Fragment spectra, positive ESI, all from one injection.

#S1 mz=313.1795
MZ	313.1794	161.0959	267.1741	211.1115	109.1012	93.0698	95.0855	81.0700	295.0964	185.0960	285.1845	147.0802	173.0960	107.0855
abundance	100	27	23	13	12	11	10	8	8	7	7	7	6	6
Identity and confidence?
Composition C20H25O3+; not identified further. tR 310 s.
Peak formulas, by exact mass: 81.0700 C6H9+ | 93.0698 C7H9+ | 95.0855 C7H11+ | 107.0855 C8H11+ | 109.1012 C8H13+ | 147.0802 C10H11O+ (loss of C10H14O2) | 161.0959 C11H13O+ (loss of C9H12O2) | 173.0960 C12H13O+ (loss of C8H12O2) | 185.0960 C13H13O+ (loss of C7H12O2) | 211.1115 C15H15O+ (loss of C5H10O2) | 267.1741 C19H23O+ (loss of CH2O2) | 285.1845 C19H25O2+ (loss of CO) | 313.1794 precursor

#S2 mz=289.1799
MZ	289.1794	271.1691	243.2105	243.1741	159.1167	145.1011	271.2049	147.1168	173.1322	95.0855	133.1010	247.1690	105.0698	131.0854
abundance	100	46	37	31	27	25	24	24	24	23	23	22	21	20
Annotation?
Composition C18H25O3+; not identified further. tR 320 s.
Peak formulas, by exact mass: 95.0855 C7H11+ (loss of C11H14O3) | 105.0698 C8H9+ (loss of C10H16O3) | 131.0854 C10H11+ (loss of C8H14O3) | 133.1010 C10H13+ (loss of C8H12O3) | 145.1011 C11H13+ (loss of C7H12O3) | 147.1168 C11H15+ (loss of C7H10O3) | 159.1167 C12H15+ (loss of C6H10O3) | 173.1322 C13H17+ (loss of C5H8O3) | 243.1741 C17H23O+ (loss of CH2O2) | 247.1690 C16H23O2+ (loss of C2H2O) | 271.1691 C18H23O2+ (loss of H2O) | 289.1794 precursor

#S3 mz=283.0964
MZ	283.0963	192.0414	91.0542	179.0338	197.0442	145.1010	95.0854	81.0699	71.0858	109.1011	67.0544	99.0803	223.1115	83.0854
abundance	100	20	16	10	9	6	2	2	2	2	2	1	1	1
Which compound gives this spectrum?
Composition C17H15O4+; not identified further. tR 320 s.
Peak formulas, by exact mass: 67.0544 C5H7+ | 81.0699 C6H9+ | 91.0542 C7H7+ (loss of C10H8O4) | 179.0338 C9H7O4+ (loss of C8H8) | 192.0414 C10H8O4+• | 283.0963 precursor

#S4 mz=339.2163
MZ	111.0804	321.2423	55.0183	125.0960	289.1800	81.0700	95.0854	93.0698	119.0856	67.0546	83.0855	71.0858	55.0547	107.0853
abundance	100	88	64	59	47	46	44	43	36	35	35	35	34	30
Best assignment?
Composition C19H31O5+; not identified further. tR 321 s.
Peak formulas, by exact mass: 55.0183 C3H3O+ | 55.0547 C4H7+ | 67.0546 C5H7+ | 71.0858 C5H11+ | 81.0700 C6H9+ | 83.0855 C6H11+ | 93.0698 C7H9+ | 95.0854 C7H11+ | 107.0853 C8H11+ | 111.0804 C7H11O+ | 119.0856 C9H11+ | 125.0960 C8H13O+ | 289.1800 C18H25O3+ (loss of CH6O2)

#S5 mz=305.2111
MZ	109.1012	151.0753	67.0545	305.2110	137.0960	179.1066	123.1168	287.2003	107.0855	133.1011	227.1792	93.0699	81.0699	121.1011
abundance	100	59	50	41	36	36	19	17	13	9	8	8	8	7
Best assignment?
Composition C19H29O3+; not identified further. tR 327 s.
Peak formulas, by exact mass: 67.0545 C5H7+ | 81.0699 C6H9+ | 93.0699 C7H9+ | 107.0855 C8H11+ (loss of C11H18O3) | 109.1012 C8H13+ (loss of C11H16O3) | 123.1168 C9H15+ (loss of C10H14O3) | 133.1011 C10H13+ (loss of C9H16O3) | 137.0960 C9H13O+ (loss of C10H16O2) | 151.0753 C9H11O2+ (loss of C10H18O) | 179.1066 C11H15O2+ (loss of C8H14O) | 227.1792 C17H23+ (loss of C2H6O3) | 287.2003 C19H27O2+ (loss of H2O) | 305.2110 precursor

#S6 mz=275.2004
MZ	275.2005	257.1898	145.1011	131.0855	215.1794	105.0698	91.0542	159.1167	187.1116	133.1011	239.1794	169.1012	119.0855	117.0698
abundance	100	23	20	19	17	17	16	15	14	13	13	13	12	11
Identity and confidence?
Composition C18H27O2+; not identified further. tR 331 s.
Peak formulas, by exact mass: 91.0542 C7H7+ (loss of C11H20O2) | 105.0698 C8H9+ (loss of C10H18O2) | 117.0698 C9H9+ (loss of C9H18O2) | 119.0855 C9H11+ (loss of C9H16O2) | 131.0855 C10H11+ (loss of C8H16O2) | 133.1011 C10H13+ (loss of C8H14O2) | 145.1011 C11H13+ (loss of C7H14O2) | 159.1167 C12H15+ (loss of C6H12O2) | 187.1116 C13H15O+ (loss of C5H12O) | 215.1794 C16H23+ (loss of C2H4O2) | 239.1794 C18H23+ (loss of 2 H2O) | 257.1898 C18H25O+ (loss of H2O) | 275.2005 precursor

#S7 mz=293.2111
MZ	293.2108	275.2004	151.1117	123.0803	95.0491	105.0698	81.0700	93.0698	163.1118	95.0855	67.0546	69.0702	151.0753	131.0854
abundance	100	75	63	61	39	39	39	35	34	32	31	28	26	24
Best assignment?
Composition C18H29O3+; not identified further. tR 333 s.
Peak formulas, by exact mass: 67.0546 C5H7+ | 69.0702 C5H9+ | 81.0700 C6H9+ | 93.0698 C7H9+ | 95.0491 C6H7O+ (loss of C12H22O2) | 95.0855 C7H11+ (loss of C11H18O3) | 105.0698 C8H9+ (loss of C10H20O3) | 123.0803 C8H11O+ (loss of C10H18O2) | 131.0854 C10H11+ (loss of C8H18O3) | 151.0753 C9H11O2+ (loss of C9H18O) | 151.1117 C10H15O+ (loss of C8H14O2) | 163.1118 C11H15O+ (loss of C7H14O2) | 275.2004 C18H27O2+ (loss of H2O) | 293.2108 precursor

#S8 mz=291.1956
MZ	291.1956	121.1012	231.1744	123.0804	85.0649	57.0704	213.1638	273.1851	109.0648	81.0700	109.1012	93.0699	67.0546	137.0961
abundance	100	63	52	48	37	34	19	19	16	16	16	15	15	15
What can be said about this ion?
Likely formula C18H26O3 ([M+H]+, ion C18H27O3+). tR 337 s.
Possible structures for C18H26O3 [M+H]+ (probability): 28% COC(=O)C1(C)CCCC2(C)C3CCC(=O)C=C3CCC12 | 6% COC(=O)C1(C)CCCC2(C)C3=CC(=O)CCC3CCC12 | 5% C=C1CCC2C(C(=O)OC)CCCC2(C)C1C=CC(C)=O | 61% other
Peak formulas, by exact mass: 57.0704 C4H9+ | 67.0546 C5H7+ | 81.0700 C6H9+ | 85.0649 C5H9O+ | 93.0699 C7H9+ (loss of C11H18O3) | 109.0648 C7H9O+ (loss of C11H18O2) | 109.1012 C8H13+ (loss of C10H14O3) | 123.0804 C8H11O+ (loss of C10H16O2) | 137.0961 C9H13O+ (loss of C9H14O2) | 213.1638 C16H21+ (loss of C2H6O3) | 231.1744 C16H23O+ (loss of C2H4O2) | 273.1851 C18H25O2+ (loss of H2O) | 291.1956 precursor

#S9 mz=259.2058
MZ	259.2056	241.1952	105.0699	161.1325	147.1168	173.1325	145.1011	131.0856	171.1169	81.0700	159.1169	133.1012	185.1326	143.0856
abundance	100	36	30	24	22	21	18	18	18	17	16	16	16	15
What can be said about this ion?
Composition C18H27O+; not identified further. tR 345 s.
Peak formulas, by exact mass: 81.0700 C6H9+ (loss of C12H18O) | 105.0699 C8H9+ (loss of C10H18O) | 131.0856 C10H11+ (loss of C8H16O) | 133.1012 C10H13+ (loss of C8H14O) | 143.0856 C11H11+ (loss of C7H16O) | 145.1011 C11H13+ (loss of C7H14O) | 147.1168 C11H15+ (loss of C7H12O) | 159.1169 C12H15+ (loss of C6H12O) | 161.1325 C12H17+ (loss of C6H10O) | 171.1169 C13H15+ (loss of C5H12O) | 173.1325 C13H17+ (loss of C5H10O) | 185.1326 C14H17+ (loss of C4H10O) | 241.1952 C18H25+ (loss of H2O) | 259.2056 precursor

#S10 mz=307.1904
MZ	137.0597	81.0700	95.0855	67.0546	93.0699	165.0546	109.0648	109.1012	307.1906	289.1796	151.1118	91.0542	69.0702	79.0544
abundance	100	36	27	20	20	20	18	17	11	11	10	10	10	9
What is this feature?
Composition C18H27O4+; not identified further. tR 346 s.
Peak formulas, by exact mass: 67.0546 C5H7+ | 69.0702 C5H9+ | 79.0544 C6H7+ | 81.0700 C6H9+ | 91.0542 C7H7+ | 93.0699 C7H9+ | 95.0855 C7H11+ | 109.0648 C7H9O+ (loss of C11H18O3) | 109.1012 C8H13+ (loss of C10H14O4) | 137.0597 C8H9O2+ (loss of C10H18O2) | 151.1118 C10H15O+ (loss of C8H12O3) | 165.0546 C9H9O3+ (loss of C9H18O) | 289.1796 C18H25O3+ (loss of H2O) | 307.1906 precursor

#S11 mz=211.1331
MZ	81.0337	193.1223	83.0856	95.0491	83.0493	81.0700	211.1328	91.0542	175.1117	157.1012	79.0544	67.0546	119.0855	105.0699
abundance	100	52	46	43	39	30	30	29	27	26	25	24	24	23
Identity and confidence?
Composition C12H19O3+; not identified further. tR 352 s.
Peak formulas, by exact mass: 67.0546 C5H7+ (loss of C7H12O3) | 79.0544 C6H7+ (loss of C6H12O3) | 81.0337 C5H5O+ (loss of C7H14O2) | 81.0700 C6H9+ (loss of C6H10O3) | 83.0493 C5H7O+ (loss of C7H12O2) | 83.0856 C6H11+ (loss of C6H8O3) | 91.0542 C7H7+ (loss of C5H12O3) | 95.0491 C6H7O+ (loss of C6H12O2) | 105.0699 C8H9+ (loss of C4H10O3) | 119.0855 C9H11+ (loss of C3H8O3) | 157.1012 C12H13+ (loss of 3 H2O) | 175.1117 C12H15O+ (loss of 2 H2O) | 193.1223 C12H17O2+ (loss of H2O) | 211.1328 precursor

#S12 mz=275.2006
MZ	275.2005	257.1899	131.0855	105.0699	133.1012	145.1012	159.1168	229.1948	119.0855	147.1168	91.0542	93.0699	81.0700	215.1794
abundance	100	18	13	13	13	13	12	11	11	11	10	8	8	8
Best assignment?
Composition C18H27O2+; not identified further. tR 354 s.
Peak formulas, by exact mass: 81.0700 C6H9+ (loss of C12H18O2) | 91.0542 C7H7+ (loss of C11H20O2) | 93.0699 C7H9+ (loss of C11H18O2) | 105.0699 C8H9+ (loss of C10H18O2) | 119.0855 C9H11+ (loss of C9H16O2) | 131.0855 C10H11+ (loss of C8H16O2) | 133.1012 C10H13+ (loss of C8H14O2) | 145.1012 C11H13+ (loss of C7H14O2) | 147.1168 C11H15+ (loss of C7H12O2) | 159.1168 C12H15+ (loss of C6H12O2) | 215.1794 C16H23+ (loss of C2H4O2) | 229.1948 C17H25+ (loss of CH2O2) | 257.1899 C18H25O+ (loss of H2O) | 275.2005 precursor

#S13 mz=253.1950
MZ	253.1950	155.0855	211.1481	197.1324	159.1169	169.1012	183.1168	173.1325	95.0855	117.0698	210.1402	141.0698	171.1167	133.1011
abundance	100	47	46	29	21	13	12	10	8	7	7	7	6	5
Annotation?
Composition C19H25+; not identified further. tR 354 s.
Peak formulas, by exact mass: 95.0855 C7H11+ (loss of C12H14) | 117.0698 C9H9+ (loss of C10H16) | 133.1011 C10H13+ (loss of C9H12) | 141.0698 C11H9+ (loss of C8H16) | 155.0855 C12H11+ (loss of C7H14) | 159.1169 C12H15+ (loss of C7H10) | 169.1012 C13H13+ (loss of C6H12) | 171.1167 C13H15+ (loss of C6H10) | 173.1325 C13H17+ (loss of C6H8) | 183.1168 C14H15+ (loss of C5H10) | 197.1324 C15H17+ (loss of C4H8) | 210.1402 C16H18+• | 211.1481 C16H19+ (loss of C3H6) | 253.1950 precursor

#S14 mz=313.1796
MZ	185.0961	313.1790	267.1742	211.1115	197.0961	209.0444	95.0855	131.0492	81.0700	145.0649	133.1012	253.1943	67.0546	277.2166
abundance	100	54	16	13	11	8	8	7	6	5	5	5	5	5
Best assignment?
Composition C20H25O3+; not identified further. tR 357 s.
Peak formulas, by exact mass: 67.0546 C5H7+ | 81.0700 C6H9+ | 95.0855 C7H11+ | 131.0492 C9H7O+ (loss of C11H18O2) | 133.1012 C10H13+ (loss of C10H12O3) | 145.0649 C10H9O+ (loss of C10H16O2) | 185.0961 C13H13O+ (loss of C7H12O2) | 197.0961 C14H13O+ (loss of C6H12O2) | 211.1115 C15H15O+ (loss of C5H10O2) | 267.1742 C19H23O+ (loss of CH2O2) | 313.1790 precursor

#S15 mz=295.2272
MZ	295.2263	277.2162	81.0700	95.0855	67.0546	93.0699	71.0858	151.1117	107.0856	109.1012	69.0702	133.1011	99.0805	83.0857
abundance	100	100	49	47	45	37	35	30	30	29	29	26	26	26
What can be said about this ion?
Composition C18H31O3+; not identified further. tR 357 s.
Peak formulas, by exact mass: 67.0546 C5H7+ | 69.0702 C5H9+ | 71.0858 C5H11+ | 81.0700 C6H9+ | 83.0857 C6H11+ | 93.0699 C7H9+ | 95.0855 C7H11+ | 99.0805 C6H11O+ (loss of C12H20O2) | 107.0856 C8H11+ (loss of C10H20O3) | 109.1012 C8H13+ (loss of C10H18O3) | 133.1011 C10H13+ (loss of C8H18O3) | 151.1117 C10H15O+ (loss of C8H16O2) | 277.2162 C18H29O2+ (loss of H2O) | 295.2263 precursor

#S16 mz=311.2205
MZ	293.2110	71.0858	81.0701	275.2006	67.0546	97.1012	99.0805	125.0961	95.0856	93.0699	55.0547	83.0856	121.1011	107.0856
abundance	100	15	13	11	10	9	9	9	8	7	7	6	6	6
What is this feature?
Composition C18H31O4+; not identified further. tR 363 s.
Peak formulas, by exact mass: 55.0547 C4H7+ | 67.0546 C5H7+ | 71.0858 C5H11+ | 81.0701 C6H9+ | 83.0856 C6H11+ | 93.0699 C7H9+ | 95.0856 C7H11+ | 97.1012 C7H13+ | 99.0805 C6H11O+ | 107.0856 C8H11+ | 125.0961 C8H13O+ (loss of C10H18O3) | 275.2006 C18H27O2+ (loss of 2 H2O) | 293.2110 C18H29O3+ (loss of H2O)

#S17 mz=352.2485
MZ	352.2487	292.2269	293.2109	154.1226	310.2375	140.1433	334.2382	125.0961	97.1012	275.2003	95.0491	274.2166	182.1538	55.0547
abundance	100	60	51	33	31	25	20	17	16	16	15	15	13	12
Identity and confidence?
Composition C20H34NO4+; not identified further. tR 366 s.
Peak formulas, by exact mass: 55.0547 C4H7+ | 95.0491 C6H7O+ | 97.1012 C7H13+ | 125.0961 C8H13O+ | 140.1433 C9H18N+ | 154.1226 C9H16NO+ (loss of C11H18O3) | 182.1538 C11H20NO+ (loss of C9H14O3) | 274.2166 C18H28NO+ (loss of C2H6O3) | 275.2003 C18H27O2+ (loss of C2H7NO2) | 292.2269 C18H30NO2+ (loss of C2H4O2) | 293.2109 C18H29O3+ (loss of C2H5NO) | 310.2375 C18H32NO3+ (loss of C2H2O) | 334.2382 C20H32NO3+ (loss of H2O) | 352.2487 precursor

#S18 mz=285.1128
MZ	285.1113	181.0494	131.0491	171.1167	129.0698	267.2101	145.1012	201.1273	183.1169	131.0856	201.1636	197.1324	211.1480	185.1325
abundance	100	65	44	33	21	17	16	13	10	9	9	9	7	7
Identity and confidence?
Likely formula C17H16O4 ([M+H]+, ion C17H17O4+). tR 367 s.
Peak formulas, by exact mass: 129.0698 C10H9+ (loss of C7H8O4) | 131.0491 C9H7O+ (loss of C8H10O3) | 131.0856 C10H11+ (loss of C7H6O4) | 145.1012 C11H13+ (loss of C6H4O4) | 171.1167 C13H15+ (loss of C4H2O4) | 181.0494 C9H9O4+ (loss of C8H8) | 183.1169 C14H15+ (loss of C3H2O4) | 185.1325 C14H17+ (loss of C3O4) | 197.1324 C15H17+ (loss of C2O4) | 201.1273 C14H17O+ (loss of C3O3) | 285.1113 precursor

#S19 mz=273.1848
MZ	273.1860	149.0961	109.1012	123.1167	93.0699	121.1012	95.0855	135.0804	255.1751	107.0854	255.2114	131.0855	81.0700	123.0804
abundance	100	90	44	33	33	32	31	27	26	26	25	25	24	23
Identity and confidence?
Composition C18H25O2+; not identified further. tR 367 s.
Peak formulas, by exact mass: 81.0700 C6H9+ (loss of C12H16O2) | 93.0699 C7H9+ (loss of C11H16O2) | 95.0855 C7H11+ (loss of C11H14O2) | 107.0854 C8H11+ (loss of C10H14O2) | 109.1012 C8H13+ (loss of C10H12O2) | 123.0804 C8H11O+ (loss of C10H14O) | 123.1167 C9H15+ (loss of C9H10O2) | 131.0855 C10H11+ (loss of C8H14O2) | 135.0804 C9H11O+ (loss of C9H14O) | 149.0961 C10H13O+ (loss of C8H12O) | 255.1751 C18H23O+ (loss of H2O) | 273.1860 precursor

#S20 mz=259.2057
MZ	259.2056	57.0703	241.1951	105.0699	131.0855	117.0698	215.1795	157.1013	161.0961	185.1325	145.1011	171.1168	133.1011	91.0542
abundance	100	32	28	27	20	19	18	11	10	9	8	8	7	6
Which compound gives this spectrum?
Composition C18H27O+; not identified further. tR 368 s.
Peak formulas, by exact mass: 57.0703 C4H9+ | 91.0542 C7H7+ (loss of C11H20O) | 105.0699 C8H9+ (loss of C10H18O) | 117.0698 C9H9+ (loss of C9H18O) | 131.0855 C10H11+ (loss of C8H16O) | 133.1011 C10H13+ (loss of C8H14O) | 145.1011 C11H13+ (loss of C7H14O) | 157.1013 C12H13+ (loss of C6H14O) | 161.0961 C11H13O+ (loss of C7H14) | 171.1168 C13H15+ (loss of C5H12O) | 185.1325 C14H17+ (loss of C4H10O) | 215.1795 C16H23+ (loss of C2H4O) | 241.1951 C18H25+ (loss of H2O) | 259.2056 precursor

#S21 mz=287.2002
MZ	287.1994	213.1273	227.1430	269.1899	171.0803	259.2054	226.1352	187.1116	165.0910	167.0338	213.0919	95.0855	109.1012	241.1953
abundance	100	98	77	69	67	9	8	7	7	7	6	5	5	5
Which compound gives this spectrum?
Likely formula C19H26O2 ([M+H]+, ion C19H27O2+). tR 368 s.
Possible structures for C19H26O2 [M+H]+ (probability): 16% 19-Nor-4-hydroxyabieta-8,11,13-trien-7-one, CC(C)c1ccc2c(c1)C(=O)CC1C(C)(O)CCCC21C | 84% other
Peak formulas, by exact mass: 95.0855 C7H11+ (loss of C12H16O2) | 109.1012 C8H13+ (loss of C11H14O2) | 165.0910 C10H13O2+ (loss of C9H14) | 171.0803 C12H11O+ (loss of C7H16O) | 187.1116 C13H15O+ (loss of C6H12O) | 213.1273 C15H17O+ (loss of C4H10O) | 227.1430 C16H19O+ (loss of C3H8O) | 241.1953 C18H25+ (loss of CH2O2) | 259.2054 C18H27O+ (loss of CO) | 269.1899 C19H25O+ (loss of H2O) | 287.1994 precursor

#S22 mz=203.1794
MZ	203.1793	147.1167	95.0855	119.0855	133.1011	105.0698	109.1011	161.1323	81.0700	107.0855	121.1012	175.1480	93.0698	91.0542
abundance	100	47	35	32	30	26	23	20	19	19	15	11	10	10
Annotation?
Composition C15H23+; not identified further. tR 373 s.
Peak formulas, by exact mass: 81.0700 C6H9+ (loss of C9H14) | 91.0542 C7H7+ (loss of C8H16) | 93.0698 C7H9+ (loss of C8H14) | 95.0855 C7H11+ (loss of C8H12) | 105.0698 C8H9+ (loss of C7H14) | 107.0855 C8H11+ (loss of C7H12) | 109.1011 C8H13+ (loss of C7H10) | 119.0855 C9H11+ (loss of C6H12) | 133.1011 C10H13+ (loss of C5H10) | 147.1167 C11H15+ (loss of C4H8) | 161.1323 C12H17+ (loss of C3H6) | 175.1480 C13H19+ (loss of C2H4) | 203.1793 precursor

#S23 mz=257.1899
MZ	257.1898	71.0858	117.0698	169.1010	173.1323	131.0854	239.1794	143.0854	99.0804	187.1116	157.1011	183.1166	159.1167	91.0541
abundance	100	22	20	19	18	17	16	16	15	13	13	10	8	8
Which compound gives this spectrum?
Composition C18H25O+; not identified further. tR 375 s.
Peak formulas, by exact mass: 71.0858 C5H11+ (loss of C13H14O) | 91.0541 C7H7+ (loss of C11H18O) | 99.0804 C6H11O+ (loss of C12H14) | 117.0698 C9H9+ (loss of C9H16O) | 131.0854 C10H11+ (loss of C8H14O) | 143.0854 C11H11+ (loss of C7H14O) | 157.1011 C12H13+ (loss of C6H12O) | 159.1167 C12H15+ (loss of C6H10O) | 169.1010 C13H13+ (loss of C5H12O) | 173.1323 C13H17+ (loss of C5H8O) | 183.1166 C14H15+ (loss of C4H10O) | 187.1116 C13H15O+ (loss of C5H10) | 239.1794 C18H23+ (loss of H2O) | 257.1898 precursor

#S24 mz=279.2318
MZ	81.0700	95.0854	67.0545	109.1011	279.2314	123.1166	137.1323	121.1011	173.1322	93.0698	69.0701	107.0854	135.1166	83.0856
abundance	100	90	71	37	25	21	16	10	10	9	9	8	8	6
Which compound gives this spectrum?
Composition C18H31O2+; not identified further. tR 380 s.
Peak formulas, by exact mass: 67.0545 C5H7+ | 69.0701 C5H9+ | 81.0700 C6H9+ (loss of C12H22O2) | 83.0856 C6H11+ (loss of C12H20O2) | 93.0698 C7H9+ (loss of C11H22O2) | 95.0854 C7H11+ (loss of C11H20O2) | 107.0854 C8H11+ (loss of C10H20O2) | 109.1011 C8H13+ (loss of C10H18O2) | 123.1166 C9H15+ (loss of C9H16O2) | 135.1166 C10H15+ (loss of C8H16O2) | 137.1323 C10H17+ (loss of C8H14O2) | 279.2314 precursor

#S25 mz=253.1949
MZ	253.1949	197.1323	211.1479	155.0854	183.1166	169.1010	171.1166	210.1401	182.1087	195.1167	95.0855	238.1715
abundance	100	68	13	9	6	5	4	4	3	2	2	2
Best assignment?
Composition C19H25+; not identified further. tR 382 s.
Peak formulas, by exact mass: 155.0854 C12H11+ (loss of C7H14) | 169.1010 C13H13+ (loss of C6H12) | 171.1166 C13H15+ (loss of C6H10) | 183.1166 C14H15+ (loss of C5H10) | 197.1323 C15H17+ (loss of C4H8) | 211.1479 C16H19+ (loss of C3H6) | 253.1949 precursor

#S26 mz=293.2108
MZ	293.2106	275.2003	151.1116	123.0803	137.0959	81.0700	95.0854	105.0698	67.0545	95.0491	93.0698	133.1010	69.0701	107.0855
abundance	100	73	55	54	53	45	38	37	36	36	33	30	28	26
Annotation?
Composition C18H29O3+; not identified further. tR 382 s.
Peak formulas, by exact mass: 67.0545 C5H7+ | 69.0701 C5H9+ | 81.0700 C6H9+ | 93.0698 C7H9+ | 95.0491 C6H7O+ (loss of C12H22O2) | 95.0854 C7H11+ (loss of C11H18O3) | 105.0698 C8H9+ (loss of C10H20O3) | 107.0855 C8H11+ (loss of C10H18O3) | 123.0803 C8H11O+ (loss of C10H18O2) | 133.1010 C10H13+ (loss of C8H16O3) | 137.0959 C9H13O+ (loss of C9H16O2) | 151.1116 C10H15O+ (loss of C8H14O2) | 275.2003 C18H27O2+ (loss of H2O) | 293.2106 precursor

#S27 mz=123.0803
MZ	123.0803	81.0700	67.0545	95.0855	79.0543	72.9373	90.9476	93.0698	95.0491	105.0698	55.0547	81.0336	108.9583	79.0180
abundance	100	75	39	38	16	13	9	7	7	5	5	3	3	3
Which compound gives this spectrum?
Composition C8H11O+; not identified further. tR 385 s.
Peak formulas, by exact mass: 55.0547 C4H7+ (loss of C4H4O) | 67.0545 C5H7+ (loss of C3H4O) | 79.0543 C6H7+ (loss of C2H4O) | 81.0336 C5H5O+ (loss of C3H6) | 81.0700 C6H9+ (loss of C2H2O) | 93.0698 C7H9+ (loss of CH2O) | 95.0491 C6H7O+ (loss of C2H4) | 95.0855 C7H11+ (loss of CO) | 105.0698 C8H9+ (loss of H2O) | 123.0803 precursor

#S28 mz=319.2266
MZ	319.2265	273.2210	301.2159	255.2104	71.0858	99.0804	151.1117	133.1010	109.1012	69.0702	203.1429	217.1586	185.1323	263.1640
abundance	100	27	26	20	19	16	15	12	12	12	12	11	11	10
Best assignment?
Composition C20H31O3+; not identified further. Class: Prenol lipids. tR 386 s.
Peak formulas, by exact mass: 69.0702 C5H9+ | 71.0858 C5H11+ | 99.0804 C6H11O+ | 109.1012 C8H13+ | 133.1010 C10H13+ (loss of C10H18O3) | 151.1117 C10H15O+ (loss of C10H16O2) | 185.1323 C14H17+ (loss of C6H14O3) | 203.1429 C14H19O+ (loss of C6H12O2) | 217.1586 C15H21O+ (loss of C5H10O2) | 255.2104 C19H27+ (loss of CH2O2 + H2O) | 263.1640 C16H23O3+ (loss of C4H8) | 273.2210 C19H29O+ (loss of CH2O2) | 301.2159 C20H29O2+ (loss of H2O) | 319.2265 precursor

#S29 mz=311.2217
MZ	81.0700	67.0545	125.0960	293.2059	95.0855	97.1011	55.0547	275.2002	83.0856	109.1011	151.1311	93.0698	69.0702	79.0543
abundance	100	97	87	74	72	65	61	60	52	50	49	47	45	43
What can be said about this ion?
Composition C18H31O4+; not identified further. tR 386 s.
Peak formulas, by exact mass: 55.0547 C4H7+ | 67.0545 C5H7+ | 69.0702 C5H9+ | 79.0543 C6H7+ | 81.0700 C6H9+ | 83.0856 C6H11+ | 93.0698 C7H9+ | 95.0855 C7H11+ | 97.1011 C7H13+ | 109.1011 C8H13+ | 125.0960 C8H13O+ (loss of C10H18O3) | 275.2002 C18H27O2+ (loss of 2 H2O)

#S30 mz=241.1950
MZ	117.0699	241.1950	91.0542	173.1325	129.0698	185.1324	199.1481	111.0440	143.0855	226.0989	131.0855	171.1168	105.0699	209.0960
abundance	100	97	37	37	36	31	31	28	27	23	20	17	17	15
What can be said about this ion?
Composition C18H25+; not identified further. tR 393 s.
Peak formulas, by exact mass: 91.0542 C7H7+ (loss of C11H18) | 105.0699 C8H9+ (loss of C10H16) | 117.0699 C9H9+ (loss of C9H16) | 129.0698 C10H9+ (loss of C8H16) | 131.0855 C10H11+ (loss of C8H14) | 143.0855 C11H11+ (loss of C7H14) | 171.1168 C13H15+ (loss of C5H10) | 173.1325 C13H17+ (loss of C5H8) | 185.1324 C14H17+ (loss of C4H8) | 199.1481 C15H19+ (loss of C3H6) | 241.1950 precursor

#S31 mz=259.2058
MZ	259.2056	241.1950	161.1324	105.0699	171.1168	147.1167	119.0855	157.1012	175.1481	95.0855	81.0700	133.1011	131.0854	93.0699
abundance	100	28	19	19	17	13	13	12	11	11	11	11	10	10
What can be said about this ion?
Composition C18H27O+; not identified further. Class: Fatty Acyls. tR 398 s.
Peak formulas, by exact mass: 81.0700 C6H9+ (loss of C12H18O) | 93.0699 C7H9+ (loss of C11H18O) | 95.0855 C7H11+ (loss of C11H16O) | 105.0699 C8H9+ (loss of C10H18O) | 119.0855 C9H11+ (loss of C9H16O) | 131.0854 C10H11+ (loss of C8H16O) | 133.1011 C10H13+ (loss of C8H14O) | 147.1167 C11H15+ (loss of C7H12O) | 157.1012 C12H13+ (loss of C6H14O) | 161.1324 C12H17+ (loss of C6H10O) | 171.1168 C13H15+ (loss of C5H12O) | 175.1481 C13H19+ (loss of C5H8O) | 241.1950 C18H25+ (loss of H2O) | 259.2056 precursor

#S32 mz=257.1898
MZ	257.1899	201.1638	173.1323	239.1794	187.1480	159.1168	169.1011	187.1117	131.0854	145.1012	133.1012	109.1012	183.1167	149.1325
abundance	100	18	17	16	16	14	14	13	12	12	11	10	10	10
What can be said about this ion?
Composition C18H25O+; not identified further. tR 398 s.
Peak formulas, by exact mass: 109.1012 C8H13+ (loss of C10H12O) | 131.0854 C10H11+ (loss of C8H14O) | 133.1012 C10H13+ (loss of C8H12O) | 145.1012 C11H13+ (loss of C7H12O) | 149.1325 C11H17+ (loss of C7H8O) | 159.1168 C12H15+ (loss of C6H10O) | 169.1011 C13H13+ (loss of C5H12O) | 173.1323 C13H17+ (loss of C5H8O) | 183.1167 C14H15+ (loss of C4H10O) | 187.1117 C13H15O+ (loss of C5H10) | 187.1480 C14H19+ (loss of C4H6O) | 201.1638 C15H21+ (loss of C3H4O) | 239.1794 C18H23+ (loss of H2O) | 257.1899 precursor

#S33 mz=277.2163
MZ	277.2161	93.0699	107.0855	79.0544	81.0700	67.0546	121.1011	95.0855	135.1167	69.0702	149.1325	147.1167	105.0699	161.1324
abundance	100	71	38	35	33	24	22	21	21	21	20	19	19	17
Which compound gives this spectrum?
Composition C18H29O2+; not identified further. tR 400 s.
Peak formulas, by exact mass: 67.0546 C5H7+ | 69.0702 C5H9+ | 79.0544 C6H7+ (loss of C12H22O2) | 81.0700 C6H9+ (loss of C12H20O2) | 93.0699 C7H9+ (loss of C11H20O2) | 95.0855 C7H11+ (loss of C11H18O2) | 105.0699 C8H9+ (loss of C10H20O2) | 107.0855 C8H11+ (loss of C10H18O2) | 135.1167 C10H15+ (loss of C8H14O2) | 147.1167 C11H15+ (loss of C7H14O2) | 149.1325 C11H17+ (loss of C7H12O2) | 161.1324 C12H17+ (loss of C6H12O2) | 277.2161 precursor

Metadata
Source given for the study: environmental samples
Instrument: Q Exactive
Study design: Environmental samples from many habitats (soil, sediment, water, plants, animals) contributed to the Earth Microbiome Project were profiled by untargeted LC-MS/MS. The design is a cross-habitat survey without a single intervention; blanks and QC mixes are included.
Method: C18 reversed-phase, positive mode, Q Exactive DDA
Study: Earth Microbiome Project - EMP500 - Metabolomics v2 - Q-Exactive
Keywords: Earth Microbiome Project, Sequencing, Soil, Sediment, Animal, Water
